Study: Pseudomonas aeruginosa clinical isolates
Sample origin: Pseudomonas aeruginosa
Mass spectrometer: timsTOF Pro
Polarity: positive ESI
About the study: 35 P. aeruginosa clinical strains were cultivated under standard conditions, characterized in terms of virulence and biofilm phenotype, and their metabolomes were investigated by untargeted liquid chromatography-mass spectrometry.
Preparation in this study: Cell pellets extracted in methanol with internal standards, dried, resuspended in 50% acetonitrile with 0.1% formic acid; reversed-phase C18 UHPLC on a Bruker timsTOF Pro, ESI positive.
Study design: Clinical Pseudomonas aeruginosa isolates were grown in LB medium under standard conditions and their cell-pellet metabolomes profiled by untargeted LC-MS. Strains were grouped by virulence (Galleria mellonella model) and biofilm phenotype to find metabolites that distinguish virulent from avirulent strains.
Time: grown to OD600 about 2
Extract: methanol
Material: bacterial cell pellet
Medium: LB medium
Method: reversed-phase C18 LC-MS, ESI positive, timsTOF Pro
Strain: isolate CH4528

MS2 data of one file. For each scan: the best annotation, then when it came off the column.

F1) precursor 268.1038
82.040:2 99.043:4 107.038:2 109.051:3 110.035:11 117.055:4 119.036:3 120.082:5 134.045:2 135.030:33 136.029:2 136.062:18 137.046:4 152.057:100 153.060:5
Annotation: Level 3: C10H13N5O4 | [M+H]+ | 2'-Deoxyguanosine or isomer | Nc1nc(=O)c2ncn(C3CC(O)C(CO)O3)c2[nH]1. (Purine nucleosides). RT = 3.84 min.
Fragment ions: m/z 152.057 C5H6N5O+; m/z 135.030 C5H3N4O+; m/z 117.055 C5H9O3+; m/z 110.035 C4H4N3O+; m/z 82.040 C3H4N3+

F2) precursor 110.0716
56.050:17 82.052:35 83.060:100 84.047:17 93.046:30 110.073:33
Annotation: The ion is C5H8N3+. Possibly formed in the source. RT = 5.23 min.
Fragment ions: m/z 83.060 C4H7N2+; m/z 56.050 C3H6N+

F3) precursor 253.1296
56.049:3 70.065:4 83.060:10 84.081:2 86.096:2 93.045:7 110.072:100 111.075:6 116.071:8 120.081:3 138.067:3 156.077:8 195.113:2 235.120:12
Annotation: The ion is C11H17N4O3+. Class: Carboxylic acids and derivatives. RT = 5.28 min.
Fragment ions: m/z 156.077 C6H10N3O2+; m/z 116.071 C5H10NO2+; m/z 110.072 C5H8N3+; m/z 93.045 C5H5N2+; m/z 83.060 C4H7N2+; m/z 70.065 C4H8N+

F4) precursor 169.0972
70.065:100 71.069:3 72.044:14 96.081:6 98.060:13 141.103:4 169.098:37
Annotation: The ion is C8H13N2O2+. Class: Carboxylic acids and derivatives. RT = 5.02 min.
Fragment ions: m/z 169.098 precursor; m/z 141.103 C7H13N2O+; m/z 98.060 C5H8NO+; m/z 96.081 C6H10N+; m/z 72.044 C3H6NO+; m/z 70.065 C4H8N+

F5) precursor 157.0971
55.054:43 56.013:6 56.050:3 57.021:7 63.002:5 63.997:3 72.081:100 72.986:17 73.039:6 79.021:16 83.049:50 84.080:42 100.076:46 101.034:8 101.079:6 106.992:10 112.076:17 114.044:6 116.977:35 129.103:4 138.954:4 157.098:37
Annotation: C7H13N2O2+; most likely C7H12N2O2 as [M+H]+. No structure assigned. Class: Carboxylic acids and derivatives. RT = 3.92 min.
Fragment ions: m/z 157.098 precursor; m/z 112.076 C6H10NO+; m/z 101.034 C3H5N2O2+; m/z 100.076 C5H10NO+; m/z 84.080 C5H10N+; m/z 83.049 C5H7O+; m/z 73.039 C2H5N2O+; m/z 72.081 C4H10N+; m/z 56.013 C2H2NO+; m/z 55.054 C4H7+

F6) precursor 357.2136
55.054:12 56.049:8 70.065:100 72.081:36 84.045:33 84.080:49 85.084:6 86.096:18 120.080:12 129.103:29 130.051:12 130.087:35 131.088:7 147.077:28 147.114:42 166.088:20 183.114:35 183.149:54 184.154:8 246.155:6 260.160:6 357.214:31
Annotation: C16H29N4O5+; most likely C16H28N4O5 as [M+H]+. No structure assigned. RT = 3.61 min.
Chance of each structure for C16H28N4O5 [M+H]+: PyroGlu-Val-Lys, CC(C)C(NC(=O)C1CCC(=O)N1)C(=O)NC(CCCCN)C(=O)O, p=0.22; none of these, p=0.78
Fragment ions: m/z 357.214 precursor; m/z 260.160 C11H22N3O4+; m/z 183.149 C10H19N2O+; m/z 183.114 C9H15N2O2+; m/z 147.114 C6H15N2O2+; m/z 147.077 C5H11N2O3+; m/z 130.087 C6H12NO2+; m/z 130.051 C5H8NO3+; m/z 129.103 C6H13N2O+; m/z 120.080 C8H10N+; m/z 86.096 C5H12N+; m/z 84.080 C5H10N+; m/z 84.045 C4H6NO+; m/z 72.081 C4H10N+; m/z 70.065 C4H8N+; m/z 56.049 C3H6N+; m/z 55.054 C4H7+

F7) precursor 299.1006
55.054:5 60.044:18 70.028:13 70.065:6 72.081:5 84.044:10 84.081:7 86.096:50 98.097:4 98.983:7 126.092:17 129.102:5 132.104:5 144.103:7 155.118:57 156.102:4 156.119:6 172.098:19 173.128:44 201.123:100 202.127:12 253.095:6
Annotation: C9H20N2O7P+; most likely C9H19N2O7P as [M+H]+. No structure assigned. Class: Carboxylic acids and derivatives. RT = 4.93 min.
Chance of each structure for C9H19N2O7P [M+H]+: CC(C)CC(NC(=O)C(N)COP(=O)(O)O)C(=O)O (in silico), p=0.07; CCC(C)C(NC(=O)C(N)COP(=O)(O)O)C(=O)O (in silico), p=0.04; none of these, p=0.89
Fragment ions: m/z 253.095 C8H18N2O5P+; m/z 201.123 C9H17N2O3+; m/z 173.128 C8H17N2O2+; m/z 172.098 C8H14NO3+; m/z 156.102 C8H14NO2+; m/z 155.118 C8H15N2O+; m/z 144.103 C7H14NO2+; m/z 129.102 C6H13N2O+; m/z 126.092 C7H12NO+; m/z 98.983 H4O4P+; m/z 86.096 C5H12N+; m/z 84.081 C5H10N+; m/z 84.044 C4H6NO+; m/z 72.081 C4H10N+; m/z 70.065 C4H8N+; m/z 70.028 C3H4NO+; m/z 60.044 C2H6NO+; m/z 55.054 C4H7+

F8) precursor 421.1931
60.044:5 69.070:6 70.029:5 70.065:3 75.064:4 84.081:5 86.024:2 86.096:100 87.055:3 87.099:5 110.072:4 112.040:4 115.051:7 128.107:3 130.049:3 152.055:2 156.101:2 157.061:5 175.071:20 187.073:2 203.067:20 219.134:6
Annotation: C16H29N4O9+; most likely C16H28N4O9 as [M+H]+. No structure assigned. Class: Polypeptides. RT = 3.23 min.
Chance of each structure for C16H28N4O9 [M+H]+: CCC(C)C(NC(=O)C(CO)NC(=O)C(N)CC(=O)O)C(=O)NC(CO)C(=O)O (in silico), p=0.06; CCC(C)C(NC(=O)C(CC(=O)O)NC(=O)C(N)CO)C(=O)NC(CO)C(=O)O (in silico), p=0.04; none of these, p=0.90
Fragment ions: m/z 219.134 C9H19N2O4+; m/z 203.067 C7H11N2O5+; m/z 175.071 C6H11N2O4+; m/z 157.061 C6H9N2O3+; m/z 115.051 C4H7N2O2+; m/z 86.096 C5H12N+; m/z 84.081 C5H10N+; m/z 70.029 C3H4NO+; m/z 69.070 C5H9+

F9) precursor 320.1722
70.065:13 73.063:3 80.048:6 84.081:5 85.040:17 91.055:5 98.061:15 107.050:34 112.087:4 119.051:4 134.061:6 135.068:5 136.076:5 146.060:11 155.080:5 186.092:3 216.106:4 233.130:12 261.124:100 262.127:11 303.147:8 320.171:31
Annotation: C15H22N5O3+; most likely C15H21N5O3 as [M+H]+. No structure assigned. RT = 3.51 min.
Chance of each structure for C15H21N5O3 [M+H]+: N=C(N)NCCCC1NC(=O)C(Cc2ccc(O)cc2)NC1=O, p=0.50; none of these, p=0.50
Fragment ions: m/z 320.171 precursor; m/z 303.147 C15H19N4O3+; m/z 261.124 C14H17N2O3+; m/z 233.130 C13H17N2O2+; m/z 146.060 C9H8NO+; m/z 136.076 C8H10NO+; m/z 134.061 C8H8NO+; m/z 107.050 C7H7O+; m/z 98.061 C5H8NO+; m/z 91.055 C7H7+; m/z 85.040 C3H5N2O+; m/z 84.081 C5H10N+; m/z 70.065 C4H8N+

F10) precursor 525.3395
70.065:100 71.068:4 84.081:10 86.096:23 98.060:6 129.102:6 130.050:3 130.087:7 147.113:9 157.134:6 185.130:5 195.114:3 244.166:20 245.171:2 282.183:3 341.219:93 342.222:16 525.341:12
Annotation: C25H45N6O6+; most likely C25H44N6O6 as [M+H]+. No structure assigned. RT = 5.54 min.
Chance of each structure for C25H44N6O6 [M+H]+: CCC(C)C(NC(=O)C(C)N)C(=O)N1CCCC1C(=O)N1CCCC1C(=O)NC(CCCCN)C(=O)O (in silico), p=0.15; CC(C)CC(NC(=O)C(C)N)C(=O)N1CCCC1C(=O)N1CCCC1C(=O)NC(CCCCN)C(=O)O (in silico), p=0.09; none of these, p=0.76
Fragment ions: m/z 525.341 precursor; m/z 341.219 C16H29N4O4+; m/z 244.166 C11H22N3O3+; m/z 157.134 C8H17N2O+; m/z 147.113 C6H15N2O2+; m/z 130.087 C6H12NO2+; m/z 129.102 C6H13N2O+; m/z 98.060 C5H8NO+; m/z 86.096 C5H12N+; m/z 84.081 C5H10N+; m/z 70.065 C4H8N+

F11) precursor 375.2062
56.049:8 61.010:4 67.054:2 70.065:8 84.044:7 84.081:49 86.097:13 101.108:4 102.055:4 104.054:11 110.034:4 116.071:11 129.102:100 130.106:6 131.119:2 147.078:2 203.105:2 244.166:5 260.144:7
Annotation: C16H31N4O4S+; most likely C16H30N4O4S as [M+H]+. No structure assigned. Class: Carboxylic acids and derivatives. RT = 3.49 min.
Chance of each structure for C16H30N4O4S [M+H]+: Met-Lys-Pro, CSCCC(N)C(=O)NC(CCCCN)C(=O)N1CCCC1C(=O)O, p=0.47; Lys-Met-Pro, CSCCC(NC(=O)C(N)CCCCN)C(=O)N1CCCC1C(=O)O, p=0.04; none of these, p=0.49
Fragment ions: m/z 260.144 C11H22N3O2S+; m/z 244.166 C11H22N3O3+; m/z 129.102 C6H13N2O+; m/z 116.071 C5H10NO2+; m/z 110.034 C4H4N3O+; m/z 104.054 C4H10NS+; m/z 86.097 C5H12N+; m/z 84.081 C5H10N+; m/z 84.044 C4H6NO+; m/z 70.065 C4H8N+; m/z 61.010 C2H5S+; m/z 56.049 C3H6N+

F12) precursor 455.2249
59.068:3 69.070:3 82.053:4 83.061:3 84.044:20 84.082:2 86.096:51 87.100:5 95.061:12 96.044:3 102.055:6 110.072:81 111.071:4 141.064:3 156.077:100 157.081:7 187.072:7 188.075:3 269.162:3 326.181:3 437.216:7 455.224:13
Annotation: C19H31N6O7+; most likely C19H30N6O7 as [M+H]+. No structure assigned. Class: Polypeptides. RT = 3.30 min.
Chance of each structure for C19H30N6O7 [M+H]+: CCC(C)C(NC(=O)CNC(=O)C(N)CCC(=O)O)C(=O)NC(Cc1cnc[nH]1)C(=O)O (in silico), p=0.12; CC(C)CC(NC(=O)CNC(=O)C(N)CCC(=O)O)C(=O)NC(Cc1cnc[nH]1)C(=O)O (in silico), p=0.04; none of these, p=0.84
Fragment ions: m/z 455.224 precursor; m/z 437.216 C19H29N6O6+; m/z 156.077 C6H10N3O2+; m/z 110.072 C5H8N3+; m/z 102.055 C4H8NO2+; m/z 95.061 C5H7N2+; m/z 86.096 C5H12N+; m/z 84.044 C4H6NO+

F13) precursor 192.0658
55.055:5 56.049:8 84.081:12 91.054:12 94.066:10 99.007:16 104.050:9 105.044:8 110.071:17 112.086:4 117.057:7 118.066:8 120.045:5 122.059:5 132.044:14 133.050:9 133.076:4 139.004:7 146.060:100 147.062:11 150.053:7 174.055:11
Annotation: The ion is C10H10NO3+. RT = 3.53 min.
Fragment ions: m/z 174.055 C10H8NO2+; m/z 146.060 C9H8NO+; m/z 132.044 C8H6NO+; m/z 120.045 C7H6NO+; m/z 118.066 C8H8N+; m/z 104.050 C7H6N+; m/z 99.007 C4H3O3+; m/z 94.066 C6H8N+; m/z 91.054 C7H7+; m/z 56.049 C3H6N+; m/z 55.055 C4H7+

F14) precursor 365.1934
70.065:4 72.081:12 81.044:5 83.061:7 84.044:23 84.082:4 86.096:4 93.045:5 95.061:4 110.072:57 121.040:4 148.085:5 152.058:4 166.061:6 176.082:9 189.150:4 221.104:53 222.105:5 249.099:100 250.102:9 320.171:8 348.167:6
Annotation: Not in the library, but it fragments like Thyrotropin releasing hormone (N=C(O)C1CCCN1C(=O)C(Cc1cnc[nH]1)N=C(O)C1CCC(O)=N1) offset by +2.0157 = +H2. Formula C16H24N6O4, [M+H]+. The link is tentative. RT = 4.58 min.
Fragment ions: m/z 249.099 C11H13N4O3+; m/z 221.104 C10H13N4O2+; m/z 176.082 C9H10N3O+; m/z 166.061 C7H8N3O2+; m/z 110.072 C5H8N3+; m/z 95.061 C5H7N2+; m/z 93.045 C5H5N2+; m/z 84.044 C4H6NO+; m/z 83.061 C4H7N2+; m/z 81.044 C4H5N2+; m/z 72.081 C4H10N+; m/z 70.065 C4H8N+

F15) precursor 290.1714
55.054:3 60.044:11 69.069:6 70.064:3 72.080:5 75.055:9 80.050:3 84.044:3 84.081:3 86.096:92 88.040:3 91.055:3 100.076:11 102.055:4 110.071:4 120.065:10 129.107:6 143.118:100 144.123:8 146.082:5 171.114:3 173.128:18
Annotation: C12H24N3O5+; most likely C12H23N3O5 as [M+H]+. No structure assigned. RT = 4.60 min.
Chance of each structure for C12H23N3O5 [M+H]+: Gly-Ile-Thr, CCC(C)C(NC(=O)CN)C(=O)NC(C(=O)O)C(C)O, p=0.23; Gly-Leu-Thr, CC(C)CC(NC(=O)CN)C(=O)NC(C(=O)O)C(C)O, p=0.05; none of these, p=0.72
Fragment ions: m/z 173.128 C8H17N2O2+; m/z 146.082 C6H12NO3+; m/z 143.118 C7H15N2O+; m/z 120.065 C4H10NO3+; m/z 102.055 C4H8NO2+; m/z 100.076 C5H10NO+; m/z 86.096 C5H12N+; m/z 75.055 C2H7N2O+; m/z 72.080 C4H10N+; m/z 69.069 C5H9+; m/z 60.044 C2H6NO+

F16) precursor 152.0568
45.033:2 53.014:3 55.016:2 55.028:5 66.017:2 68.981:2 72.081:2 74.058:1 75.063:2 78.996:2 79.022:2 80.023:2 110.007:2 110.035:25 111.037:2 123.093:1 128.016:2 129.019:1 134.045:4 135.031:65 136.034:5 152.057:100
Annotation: The ion is C5H6N5O+. RT = 3.85 min.
Fragment ions: m/z 152.057 precursor; m/z 135.031 C5H3N4O+; m/z 110.035 C4H4N3O+; m/z 55.028 C2H3N2+; m/z 53.014 C2HN2+

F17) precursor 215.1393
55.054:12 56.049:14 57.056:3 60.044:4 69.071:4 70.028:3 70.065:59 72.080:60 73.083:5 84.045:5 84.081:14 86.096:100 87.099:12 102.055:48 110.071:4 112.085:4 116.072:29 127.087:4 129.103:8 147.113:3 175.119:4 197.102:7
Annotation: Level 3: related to the [M+H]+ ion of Leucylproline, CC(C)CC(N)C(=O)N1CCCC1C(=O)O, with -CH2 (-14.0157 Da). That gives C10H18N2O3 ([M+H]+). The link is tentative. RT = 3.58 min.
Fragment ions: m/z 147.113 C6H15N2O2+; m/z 129.103 C6H13N2O+; m/z 116.072 C5H10NO2+; m/z 102.055 C4H8NO2+; m/z 86.096 C5H12N+; m/z 84.081 C5H10N+; m/z 84.045 C4H6NO+; m/z 72.080 C4H10N+; m/z 70.065 C4H8N+; m/z 70.028 C3H4NO+; m/z 69.071 C5H9+; m/z 56.049 C3H6N+; m/z 55.054 C4H7+

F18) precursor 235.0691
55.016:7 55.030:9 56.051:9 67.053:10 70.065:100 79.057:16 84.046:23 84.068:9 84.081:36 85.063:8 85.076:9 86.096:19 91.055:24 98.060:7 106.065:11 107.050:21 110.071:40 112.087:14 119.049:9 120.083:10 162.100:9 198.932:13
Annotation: C9H12N2NaO4+; most likely C9H12N2O4 as [M+Na]+. No structure assigned. Class: Carboxylic acids and derivatives. This ion alone may not settle the call. RT = 3.40 min.
Fragment ions: m/z 119.049 C8H7O+; m/z 107.050 C7H7O+; m/z 106.065 C7H8N+; m/z 98.060 C5H8NO+; m/z 91.055 C7H7+; m/z 85.076 C4H9N2+; m/z 84.081 C5H10N+; m/z 70.065 C4H8N+; m/z 55.030 C2H3N2+; m/z 55.016 CH4NaO+

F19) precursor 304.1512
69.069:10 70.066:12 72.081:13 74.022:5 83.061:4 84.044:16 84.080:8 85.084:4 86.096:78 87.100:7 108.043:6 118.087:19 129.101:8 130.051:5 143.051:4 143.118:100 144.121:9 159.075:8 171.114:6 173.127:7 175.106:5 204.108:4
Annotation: C12H22N3O6+; most likely C12H21N3O6 as [M+H]+. No structure assigned. RT = 3.40 min.
Chance of each structure for C12H21N3O6 [M+H]+: Gly-Ile-Asp, CCC(C)C(NC(=O)CN)C(=O)NC(CC(=O)O)C(=O)O, p=0.09; Gly-Leu-Asp, CC(C)CC(NC(=O)CN)C(=O)NC(CC(=O)O)C(=O)O, p=0.04; none of these, p=0.87
Fragment ions: m/z 143.118 C7H15N2O+; m/z 118.087 C5H12NO2+; m/z 86.096 C5H12N+; m/z 84.080 C5H10N+; m/z 84.044 C4H6NO+; m/z 83.061 C4H7N2+; m/z 72.081 C4H10N+; m/z 70.066 C4H8N+; m/z 69.069 C5H9+

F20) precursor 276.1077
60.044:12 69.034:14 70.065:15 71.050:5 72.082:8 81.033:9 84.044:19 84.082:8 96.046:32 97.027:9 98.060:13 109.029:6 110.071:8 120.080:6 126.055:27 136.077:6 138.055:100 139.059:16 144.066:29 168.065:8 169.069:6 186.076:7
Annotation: The ion is C11H18NO7+. Class: Organooxygen compounds. RT = 4.22 min.
Chance of each structure: N-Acetylmuramic Acid, CC(=O)NC1C(O)OC(CO)C(O)C1OC(C)C(=O)O as [M+H-H2O]+, p=0.34; CC(O)=NC1C2OCC(O2)C(O)C1OC(C)C(=O)O as [M+H]+, p=0.30; none of these, p=0.36
Fragment ions: m/z 186.076 C8H12NO4+; m/z 168.065 C8H10NO3+; m/z 144.066 C6H10NO3+; m/z 138.055 C7H8NO2+; m/z 126.055 C6H8NO2+; m/z 120.080 C8H10N+; m/z 109.029 C6H5O2+; m/z 98.060 C5H8NO+; m/z 84.044 C4H6NO+; m/z 81.033 C5H5O+; m/z 72.082 C4H10N+; m/z 71.050 C4H7O+; m/z 70.065 C4H8N+; m/z 69.034 C4H5O+; m/z 60.044 C2H6NO+

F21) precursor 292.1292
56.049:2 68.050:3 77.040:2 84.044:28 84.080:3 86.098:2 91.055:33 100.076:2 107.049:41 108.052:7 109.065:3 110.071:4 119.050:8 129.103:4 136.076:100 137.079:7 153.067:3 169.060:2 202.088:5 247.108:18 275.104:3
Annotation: C14H18N3O4+; most likely C14H17N3O4 as [M+H]+. No structure assigned. Class: Carboxylic acids and derivatives. RT = 4.33 min.
Fragment ions: m/z 247.108 C13H15N2O3+; m/z 136.076 C8H10NO+; m/z 119.050 C8H7O+; m/z 110.071 C5H8N3+; m/z 107.049 C7H7O+; m/z 91.055 C7H7+; m/z 84.044 C4H6NO+

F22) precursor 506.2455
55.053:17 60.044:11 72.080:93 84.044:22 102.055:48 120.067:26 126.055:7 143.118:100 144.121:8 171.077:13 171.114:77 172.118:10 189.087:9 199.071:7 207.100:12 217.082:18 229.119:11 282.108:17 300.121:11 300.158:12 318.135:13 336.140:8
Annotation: C20H36N5O10+; most likely C20H35N5O10 as [M+H]+. No structure assigned. Class: Carboxylic acids and derivatives. RT = 3.44 min.
Chance of each structure for C20H35N5O10 [M+H]+: CC(N)C(=O)NC(C(=O)NC(CCC(=O)O)C(=O)NC(CO)C(=O)NC(C(=O)O)C(C)O)C(C)C (in silico), p=0.14; none of these, p=0.86
Fragment ions: m/z 336.140 C12H22N3O8+; m/z 318.135 C17H20NO5+; m/z 300.121 C14H20O7+•; m/z 282.108 C12H16N3O5+; m/z 229.119 C10H17N2O4+; m/z 217.082 C8H13N2O5+; m/z 207.100 C10H13N3O2+•; m/z 199.071 C8H11N2O4+; m/z 189.087 C7H13N2O4+; m/z 171.114 C8H15N2O2+; m/z 171.077 C7H11N2O3+; m/z 143.118 C7H15N2O+; m/z 126.055 C6H8NO2+; m/z 102.055 C4H8NO2+; m/z 84.044 C4H6NO+; m/z 72.080 C4H10N+; m/z 60.044 C2H6NO+
